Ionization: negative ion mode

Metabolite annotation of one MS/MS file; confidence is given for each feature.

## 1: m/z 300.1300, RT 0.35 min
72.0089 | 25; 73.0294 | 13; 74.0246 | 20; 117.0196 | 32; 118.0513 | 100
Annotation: Formula only (level 4): ion C10H22NO9-; adduct uncertain.
Assigned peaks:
- 118.0513 C4H8NO3-
- 117.0196 C4H5O4-
- 74.0246 C2H4NO2-
- 73.0294 C3H5O2-
- 72.0089 C2H2NO2-

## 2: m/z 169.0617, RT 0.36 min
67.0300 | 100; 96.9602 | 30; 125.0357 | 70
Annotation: C7H9N2O3-; most likely C7H10N2O3 as [M-H]-. No structure assigned. Confidence 0.95.
Assigned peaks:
- 125.0357 C5H5N2O2- (loss of C2H4O)
- 67.0300 C3H3N2-
Chance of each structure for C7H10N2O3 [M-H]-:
- 3-hydroxy-2-imidazol-1-ylbutanoic acid, CC(O)C(C(=O)O)n1ccnc1 (0.13)
- none of these (0.87)

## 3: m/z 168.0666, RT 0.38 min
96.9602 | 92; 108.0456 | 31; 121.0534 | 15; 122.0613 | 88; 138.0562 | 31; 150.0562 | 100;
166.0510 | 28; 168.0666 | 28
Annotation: Composition C8H10NO3-; not identified further. Confidence 1.00.
Assigned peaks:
- 168.0666 C8H10NO3- precursor
- 150.0562 C8H8NO2- (loss of H2O)
- 138.0562 C7H8NO2- (loss of CH2O)
- 122.0613 C7H8NO- (loss of CH2O2)
- 121.0534 C7H7NO-•
- 108.0456 C6H6NO- (loss of C2H4O2)

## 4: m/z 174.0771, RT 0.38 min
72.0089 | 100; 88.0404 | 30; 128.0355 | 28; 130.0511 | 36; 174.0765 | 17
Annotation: Composition C7H12NO4-; not identified further. Confidence 1.00.
Assigned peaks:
- 174.0765 C7H12NO4- precursor
- 130.0511 C5H8NO3- (loss of C2H4O)
- 128.0355 C5H6NO3- (loss of C2H6O)
- 88.0404 C3H6NO2- (loss of C4H6O2)
- 72.0089 C2H2NO2-

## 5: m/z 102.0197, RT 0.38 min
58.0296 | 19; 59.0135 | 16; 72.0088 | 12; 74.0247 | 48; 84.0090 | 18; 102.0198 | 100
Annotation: Composition C3H4NO3-; not identified further. Class: Carboxylic acids and derivatives. Confidence 1.00.
Assigned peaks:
- 102.0198 C3H4NO3- precursor
- 84.0090 C3H2NO2- (loss of H2O)
- 74.0247 C2H4NO2- (loss of CO)
- 72.0088 C2H2NO2- (loss of CH2O)
- 59.0135 C2H3O2- (loss of HNCO)
- 58.0296 C2H4NO- (loss of CO2)

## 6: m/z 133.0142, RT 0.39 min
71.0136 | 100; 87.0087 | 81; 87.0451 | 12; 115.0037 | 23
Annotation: Composition C4H5O5-; not identified further. Possibly formed in the source. Confidence 1.00.
Assigned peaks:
- 115.0037 C4H3O4- (loss of H2O)
- 87.0087 C3H3O3- (loss of CH2O2)
- 71.0136 C3H3O2- (loss of CH2O3)

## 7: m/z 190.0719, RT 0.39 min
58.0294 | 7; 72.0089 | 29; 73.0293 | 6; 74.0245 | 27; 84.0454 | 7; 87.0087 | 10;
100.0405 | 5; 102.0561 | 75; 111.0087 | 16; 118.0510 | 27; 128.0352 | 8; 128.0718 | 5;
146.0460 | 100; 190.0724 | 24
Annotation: C7H12NO5-; most likely C7H13NO5 as [M-H]-. No structure assigned. Confidence 0.99.
Assigned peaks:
- 190.0724 C7H12NO5- precursor
- 146.0460 C5H8NO4- (loss of C2H4O)
- 128.0718 C6H10NO2- (loss of CH2O3)
- 128.0352 C5H6NO3- (loss of C2H6O2)
- 118.0510 C4H8NO3- (loss of C3H4O2)
- 111.0087 C5H3O3- (loss of C2H9NO2)
- 102.0561 C4H8NO2- (loss of C3H4O3)
- 100.0405 C4H6NO2- (loss of C3H6O3)
- 87.0087 C3H3O3-
- 84.0454 C4H6NO-
- 74.0245 C2H4NO2-
- 73.0293 C3H5O2-
- 72.0089 C2H2NO2-
- 58.0294 C2H4NO-
Chance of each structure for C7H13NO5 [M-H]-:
- N-lactoylthreonine, CC(O)C(=O)NC(C(=O)O)C(C)O (0.43)
- CC(NC(C(=O)O)C(C)O)C(=O)O (0.35)
- none of these (0.22)

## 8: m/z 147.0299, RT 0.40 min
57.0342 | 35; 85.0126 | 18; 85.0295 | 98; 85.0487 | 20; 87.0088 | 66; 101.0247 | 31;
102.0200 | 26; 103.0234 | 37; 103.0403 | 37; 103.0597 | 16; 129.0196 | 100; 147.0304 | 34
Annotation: Composition C5H7O5-; not identified further. Confidence 1.00.
Assigned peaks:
- 147.0304 C5H7O5- precursor
- 129.0196 C5H5O4- (loss of H2O)
- 103.0403 C4H7O3- (loss of CO2)
- 101.0247 C4H5O3- (loss of CH2O2)
- 87.0088 C3H3O3- (loss of C2H4O2)
- 85.0295 C4H5O2- (loss of CH2O3)
- 57.0342 C3H5O- (loss of C2H2O4)

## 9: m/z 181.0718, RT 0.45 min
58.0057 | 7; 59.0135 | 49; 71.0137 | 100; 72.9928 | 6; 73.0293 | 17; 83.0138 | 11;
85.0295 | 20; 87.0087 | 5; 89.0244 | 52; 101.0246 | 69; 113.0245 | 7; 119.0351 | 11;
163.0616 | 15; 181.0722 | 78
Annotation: C6H14O6, [M-H]-: Mannitol or an isomer (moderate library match). OCC(O)C(O)C(O)C(O)CO.
Assigned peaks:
- 181.0722 C6H13O6- precursor
- 163.0616 C6H11O5- (loss of H2O)
- 119.0351 C4H7O4- (loss of C2H6O2)
- 113.0245 C5H5O3- (loss of CH8O3)
- 101.0246 C4H5O3- (loss of C2H8O3)
- 89.0244 C3H5O3- (loss of C3H8O3)
- 87.0087 C3H3O3- (loss of C3H10O3)
- 85.0295 C4H5O2- (loss of C2H8O4)
- 83.0138 C4H3O2- (loss of C2H10O4)
- 73.0293 C3H5O2-
- 71.0137 C3H3O2-
- 59.0135 C2H3O2-

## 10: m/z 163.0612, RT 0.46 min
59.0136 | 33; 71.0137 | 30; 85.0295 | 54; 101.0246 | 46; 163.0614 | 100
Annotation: Composition C6H11O5-; not identified further. Confidence 1.00.
Assigned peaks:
- 163.0614 C6H11O5- precursor
- 101.0246 C4H5O3- (loss of C2H6O2)
- 85.0295 C4H5O2- (loss of C2H6O3)
- 71.0137 C3H3O2- (loss of C3H8O3)
- 59.0136 C2H3O2-

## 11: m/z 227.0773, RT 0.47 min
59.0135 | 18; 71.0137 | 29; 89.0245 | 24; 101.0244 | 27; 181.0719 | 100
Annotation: Composition C7H15O8-; not identified further. Class: Organooxygen compounds. Confidence 1.00.
Assigned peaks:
- 181.0719 C6H13O6- (loss of CH2O2)
- 101.0244 C4H5O3-
- 89.0245 C3H5O3-
- 71.0137 C3H3O2-
- 59.0135 C2H3O2-

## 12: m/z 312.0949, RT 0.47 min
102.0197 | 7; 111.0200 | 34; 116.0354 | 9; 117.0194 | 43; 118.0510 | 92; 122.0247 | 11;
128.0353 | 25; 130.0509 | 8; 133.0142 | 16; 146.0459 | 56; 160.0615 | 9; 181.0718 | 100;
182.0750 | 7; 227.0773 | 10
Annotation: Formula only (level 4): ion C11H14N5O6-; adduct uncertain.
Assigned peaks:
- 160.0615 C6H10NO4-
- 146.0459 C5H8NO4-
- 133.0142 C4H5O5-
- 130.0509 C5H8NO3-
- 128.0353 C5H6NO3-
- 122.0247 C6H4NO2-
- 118.0510 C4H8NO3-
- 117.0194 C4H5O4-
- 116.0354 C4H6NO3-
- 111.0200 C4H3N2O2-
- 102.0197 C3H4NO3-

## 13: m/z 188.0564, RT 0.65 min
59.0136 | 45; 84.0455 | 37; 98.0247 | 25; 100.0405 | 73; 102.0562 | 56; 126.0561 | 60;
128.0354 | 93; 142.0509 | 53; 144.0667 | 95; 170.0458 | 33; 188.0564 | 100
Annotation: [M-H]- of C7H11NO5. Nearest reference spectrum N-acetyl-dl-glutamic acid, CC(=O)NC(CCC(=O)O)C(=O)O; the fit is partial, so an isomer is as likely.
Assigned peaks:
- 188.0564 C7H10NO5- precursor
- 170.0458 C7H8NO4- (loss of H2O)
- 144.0667 C6H10NO3- (loss of CO2)
- 128.0354 C5H6NO3- (loss of C2H4O2)
- 126.0561 C6H8NO2- (loss of CH2O3)
- 102.0562 C4H8NO2- (loss of C3H2O3)
- 100.0405 C4H6NO2- (loss of C3H4O3)
- 84.0455 C4H6NO-
- 59.0136 C2H3O2-

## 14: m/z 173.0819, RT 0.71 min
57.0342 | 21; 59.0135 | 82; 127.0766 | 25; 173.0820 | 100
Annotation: Composition C8H13O4-; not identified further. Confidence 1.00.
Assigned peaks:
- 173.0820 C8H13O4- precursor
- 127.0766 C7H11O2- (loss of CH2O2)
- 59.0135 C2H3O2-
- 57.0342 C3H5O-

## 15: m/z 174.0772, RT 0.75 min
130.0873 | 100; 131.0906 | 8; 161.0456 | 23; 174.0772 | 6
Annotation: C7H12NO4-; most likely C7H13NO4 as [M-H]-. No structure assigned. Confidence 0.99.
Assigned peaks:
- 174.0772 C7H12NO4- precursor
- 130.0873 C6H12NO2- (loss of CO2)
Chance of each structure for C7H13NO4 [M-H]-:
- 2-aminoheptanedioic acid, NC(CCCCC(=O)O)C(=O)O (0.34)
- none of these (0.66)

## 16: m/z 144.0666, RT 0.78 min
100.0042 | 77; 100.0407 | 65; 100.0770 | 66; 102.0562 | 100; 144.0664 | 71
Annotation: C6H10NO3-; most likely C6H11NO3 as [M-H]-. No structure assigned. Confidence 0.99.
Assigned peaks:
- 144.0664 C6H10NO3- precursor
- 102.0562 C4H8NO2- (loss of C2H2O)
- 100.0770 C5H10NO- (loss of CO2)
- 100.0407 C4H6NO2- (loss of C2H4O)
- 100.0042 C3H2NO3- (loss of C3H8)
Chance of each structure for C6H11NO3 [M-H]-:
- 4-acetamidobutanoate, CC(=O)NCCCC(=O)O (0.24)
- 2-acetamidobutanoic acid, CCC(NC(C)=O)C(=O)O (0.13)
- 2-hydroxyiminohexanoic acid, CCCCC(=NO)C(=O)O (0.04)
- none of these (0.59)

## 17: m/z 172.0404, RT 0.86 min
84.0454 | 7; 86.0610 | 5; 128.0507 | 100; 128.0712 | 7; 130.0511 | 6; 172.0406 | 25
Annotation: C10H6NO2-; most likely C10H7NO2 as [M-H]-. No structure assigned. Confidence 0.99.
Assigned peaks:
- 172.0406 C10H6NO2- precursor
- 128.0507 C9H6N- (loss of CO2)
Chance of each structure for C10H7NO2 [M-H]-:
- 4-quinolinecarboxylic acid, O=C(O)c1ccnc2ccccc12 (0.14)
- 2-quinolinecarboxylic acid, O=C(O)c1ccc2ccccc2n1 (0.05)
- Quinoline-3-carboxylic acid, O=C(O)c1cnc2ccccc2c1 (0.04)
- none of these (0.77)

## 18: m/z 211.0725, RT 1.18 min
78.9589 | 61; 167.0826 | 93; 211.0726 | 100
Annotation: C9H11N2O4-; most likely C9H12N2O4 as [M-H]-. No structure assigned. Confidence 0.93.
Assigned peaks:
- 211.0726 C9H11N2O4- precursor
- 167.0826 C8H11N2O2- (loss of CO2)

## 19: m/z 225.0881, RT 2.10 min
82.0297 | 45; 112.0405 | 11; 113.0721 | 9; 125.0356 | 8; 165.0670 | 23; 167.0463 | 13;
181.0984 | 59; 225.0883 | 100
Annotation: Composition C10H13N2O4-; not identified further. Confidence 1.00.
Assigned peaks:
- 225.0883 C10H13N2O4- precursor
- 181.0984 C9H13N2O2- (loss of CO2)
- 167.0463 C7H7N2O3- (loss of C3H6O)
- 165.0670 C8H9N2O2- (loss of C2H4O2)
- 125.0356 C5H5N2O2-
- 113.0721 C5H9N2O-
- 112.0405 C5H6NO2-
- 82.0297 C4H4NO-

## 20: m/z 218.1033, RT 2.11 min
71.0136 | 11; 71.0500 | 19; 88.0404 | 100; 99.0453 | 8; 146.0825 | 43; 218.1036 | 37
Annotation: Level 2: pantothenic acid | C9H17NO5 | [M-H]- | CC(C)(CO)C(O)C(=O)NCCC(=O)O.
Assigned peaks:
- 218.1036 C9H16NO5- precursor
- 146.0825 C6H12NO3- (*NC(=O)C(O)C(C)(C)CO)
- 99.0453 C5H7O2-
- 88.0404 C3H6NO2-
- 71.0500 C4H7O- (*C(C)(C)CO)
- 71.0136 C3H3O2-

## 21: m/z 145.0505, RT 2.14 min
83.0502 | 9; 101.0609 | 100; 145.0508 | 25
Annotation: Composition C6H9O4-; not identified further. Class: Fatty Acyls. Confidence 1.00.
Assigned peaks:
- 145.0508 C6H9O4- precursor
- 101.0609 C5H9O2- (loss of CO2)
- 83.0502 C5H7O- (loss of CH2O3)

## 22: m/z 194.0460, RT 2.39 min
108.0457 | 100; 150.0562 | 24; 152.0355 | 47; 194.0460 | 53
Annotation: C9H8NO4-; most likely C9H9NO4 as [M-H]-. No structure assigned. Confidence 1.00.
Assigned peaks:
- 194.0460 C9H8NO4- precursor
- 152.0355 C7H6NO3- (loss of C2H2O)
- 150.0562 C8H8NO2- (loss of CO2)
- 108.0457 C6H6NO- (loss of C3H2O3)
Chance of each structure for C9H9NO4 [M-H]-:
- 4-acetamido-3-hydroxybenzoic acid, CC(=O)Nc1ccc(C(=O)O)cc1O (0.10)
- 3-Acetamido-4-hydroxybenzoic acid, CC(=O)Nc1cc(C(=O)O)ccc1O (0.04)
- none of these (0.86)

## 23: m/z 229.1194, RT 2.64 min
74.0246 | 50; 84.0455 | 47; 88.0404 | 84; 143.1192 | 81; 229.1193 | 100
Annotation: C10H17N2O4-; most likely C10H18N2O4 as [M-H]-. No structure assigned. Confidence 0.99.
Assigned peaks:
- 229.1193 C10H17N2O4- precursor
- 143.1192 C7H15N2O- (loss of C3H2O3)
- 88.0404 C3H6NO2-
- 84.0455 C4H6NO-
- 74.0246 C2H4NO2-
Chance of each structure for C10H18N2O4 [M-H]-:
- 2-[[(2S)-2-acetamido-4-methylpentanoyl]amino]acetic acid, CC(=O)NC(CC(C)C)C(=O)NCC(=O)O (0.24)
- none of these (0.76)

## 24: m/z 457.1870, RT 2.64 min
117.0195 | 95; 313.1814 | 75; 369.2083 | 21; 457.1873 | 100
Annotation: Composition C25H29O8-; not identified further. Confidence 0.98.
Assigned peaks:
- 457.1873 C25H29O8- precursor
- 369.2083 C23H29O4- (loss of C2O4)
- 313.1814 C20H25O3-
- 117.0195 C4H5O4-

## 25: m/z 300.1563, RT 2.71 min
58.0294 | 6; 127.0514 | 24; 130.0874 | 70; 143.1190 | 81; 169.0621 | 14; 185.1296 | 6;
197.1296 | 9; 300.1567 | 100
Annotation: C13H22N3O5-; most likely C13H23N3O5 as [M-H]-. No structure assigned. Confidence 0.99.
Assigned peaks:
- 300.1567 C13H22N3O5- precursor
- 197.1296 C10H17N2O2-
- 185.1296 C9H17N2O2-
- 169.0621 C7H9N2O3-
- 143.1190 C7H15N2O-
- 130.0874 C6H12NO2-
- 127.0514 C5H7N2O2-
- 58.0294 C2H4NO-
Chance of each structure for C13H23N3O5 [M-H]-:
- CC(=O)NC(CCC(N)=O)C(=O)NC(CC(C)C)C(=O)O (in silico) (0.07)
- CCC(C)C(NC(=O)C(CCC(N)=O)NC(C)=O)C(=O)O (in silico) (0.04)
- none of these (0.89)

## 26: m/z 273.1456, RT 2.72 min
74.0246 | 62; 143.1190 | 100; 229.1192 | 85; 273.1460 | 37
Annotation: C12H21N2O5-; most likely C12H22N2O5 as [M-H]-. No structure assigned. Confidence 1.00.
Assigned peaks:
- 273.1460 C12H21N2O5- precursor
- 229.1192 C10H17N2O4- (loss of C2H4O)
- 143.1190 C7H15N2O-
- 74.0246 C2H4NO2-
Chance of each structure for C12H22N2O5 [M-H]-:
- CC(=O)NC(CC(C)C)C(=O)NC(C(=O)O)C(C)O (in silico) (0.07)
- CCC(C)C(NC(C)=O)C(=O)NC(C(=O)O)C(C)O (in silico) (0.04)
- 2-(6-acetamidohexanoylamino)-3-hydroxybutanoic acid, CC(=O)NCCCCCC(=O)NC(C(=O)O)C(C)O (0.03)
- none of these (0.86)

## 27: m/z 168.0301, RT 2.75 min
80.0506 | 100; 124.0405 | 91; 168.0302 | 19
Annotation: C7H6NO4-; most likely C7H7NO4 as [M-H]-. No structure assigned. Confidence 1.00.
Assigned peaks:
- 168.0302 C7H6NO4- precursor
- 124.0405 C6H6NO2- (loss of CO2)
- 80.0506 C5H6N- (loss of C2O4)
Chance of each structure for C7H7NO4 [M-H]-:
- 1-methylpyrrole-2,3-dicarboxylic acid, Cn1ccc(C(=O)O)c1C(=O)O (0.25)
- 3-methyl-1H-pyrrole-2,5-dicarboxylic acid, Cc1cc(C(=O)O)[nH]c1C(=O)O (0.07)
- 3-methyl-1H-pyrrole-2,4-dicarboxylic acid, Cc1c(C(=O)O)c[nH]c1C(=O)O (0.06)
- none of these (0.62)

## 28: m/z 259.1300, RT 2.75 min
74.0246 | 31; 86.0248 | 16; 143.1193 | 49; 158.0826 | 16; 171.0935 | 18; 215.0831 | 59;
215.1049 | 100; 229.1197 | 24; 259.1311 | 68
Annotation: C11H19N2O5-; most likely C11H20N2O5 as [M-H]-. No structure assigned. Confidence 0.99.
Assigned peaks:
- 259.1311 C11H19N2O5- precursor
- 229.1197 C10H17N2O4- (loss of CH2O)
- 215.1049 C9H15N2O4- (loss of C2H4O)
- 158.0826 C7H12NO3-
- 143.1193 C7H15N2O-
- 86.0248 C3H4NO2-
- 74.0246 C2H4NO2-
Chance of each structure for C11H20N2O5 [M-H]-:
- CC(C)CC(NC=O)C(=O)NC(C(=O)O)C(C)O (in silico) (0.09)
- CCC(C)C(NC=O)C(=O)NC(C(=O)O)C(C)O (in silico) (0.08)
- none of these (0.83)

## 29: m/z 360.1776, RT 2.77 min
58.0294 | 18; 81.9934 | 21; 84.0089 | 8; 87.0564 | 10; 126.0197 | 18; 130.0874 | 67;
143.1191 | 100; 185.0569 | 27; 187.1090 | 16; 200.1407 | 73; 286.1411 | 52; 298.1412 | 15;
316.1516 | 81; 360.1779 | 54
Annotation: Composition C15H26N3O7-; not identified further. Confidence 0.99.
Assigned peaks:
- 360.1779 C15H26N3O7- precursor
- 316.1516 C13H22N3O6- (loss of C2H4O)
- 298.1412 C13H20N3O5- (loss of C2H6O2)
- 286.1411 C12H20N3O5- (loss of C3H6O2)
- 200.1407 C9H18N3O2-
- 187.1090 C8H15N2O3-
- 185.0569 C7H9N2O4-
- 143.1191 C7H15N2O-
- 130.0874 C6H12NO2-
- 126.0197 C5H4NO3-
- 87.0564 C3H7N2O-
- 84.0089 C3H2NO2-
- 81.9934 C3NO2-
- 58.0294 C2H4NO-

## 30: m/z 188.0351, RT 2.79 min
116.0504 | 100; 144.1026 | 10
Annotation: C10H6NO3-; most likely C10H7NO3 as [M-H]-. No structure assigned. Confidence 0.97.
Assigned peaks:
- 116.0504 C8H6N- (loss of C2O3)
Chance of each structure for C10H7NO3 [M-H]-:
- 3-Indoleglyoxylic acid, O=C(O)C(=O)c1c[nH]c2ccccc12 (0.34)
- none of these (0.66)

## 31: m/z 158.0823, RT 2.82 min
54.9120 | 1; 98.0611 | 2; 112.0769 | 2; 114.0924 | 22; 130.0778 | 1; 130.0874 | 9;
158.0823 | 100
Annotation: Composition C7H12NO3-; not identified further. Confidence 1.00.
Assigned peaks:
- 158.0823 C7H12NO3- precursor
- 130.0874 C6H12NO2- (loss of CO)
- 114.0924 C6H12NO- (loss of CO2)
- 112.0769 C6H10NO- (loss of CH2O2)
- 98.0611 C5H8NO- (loss of C2H4O2)

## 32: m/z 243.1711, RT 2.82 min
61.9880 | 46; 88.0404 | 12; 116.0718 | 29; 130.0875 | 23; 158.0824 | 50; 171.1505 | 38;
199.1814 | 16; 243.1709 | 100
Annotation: Composition C12H23N2O3-; not identified further. Class: Carboxylic acids and derivatives. Confidence 0.97.
Assigned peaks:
- 243.1709 C12H23N2O3- precursor
- 199.1814 C11H23N2O- (loss of CO2)
- 171.1505 C9H19N2O- (loss of C3H4O2)
- 158.0824 C7H12NO3- (loss of C5H11N)
- 130.0875 C6H12NO2-
- 116.0718 C5H10NO2-
- 88.0404 C3H6NO2-

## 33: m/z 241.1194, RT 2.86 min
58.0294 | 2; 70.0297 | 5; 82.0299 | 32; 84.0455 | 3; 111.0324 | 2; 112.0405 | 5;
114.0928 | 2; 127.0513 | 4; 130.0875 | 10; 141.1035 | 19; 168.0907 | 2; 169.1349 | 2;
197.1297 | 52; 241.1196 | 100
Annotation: Composition C11H17N2O4-; not identified further. Class: Carboxylic acids and derivatives. Confidence 1.00.
Assigned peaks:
- 241.1196 C11H17N2O4- precursor
- 197.1297 C10H17N2O2- (loss of CO2)
- 141.1035 C7H13N2O-
- 130.0875 C6H12NO2-
- 127.0513 C5H7N2O2-
- 112.0405 C5H6NO2-
- 84.0455 C4H6NO-
- 82.0299 C4H4NO-
- 70.0297 C3H4NO-
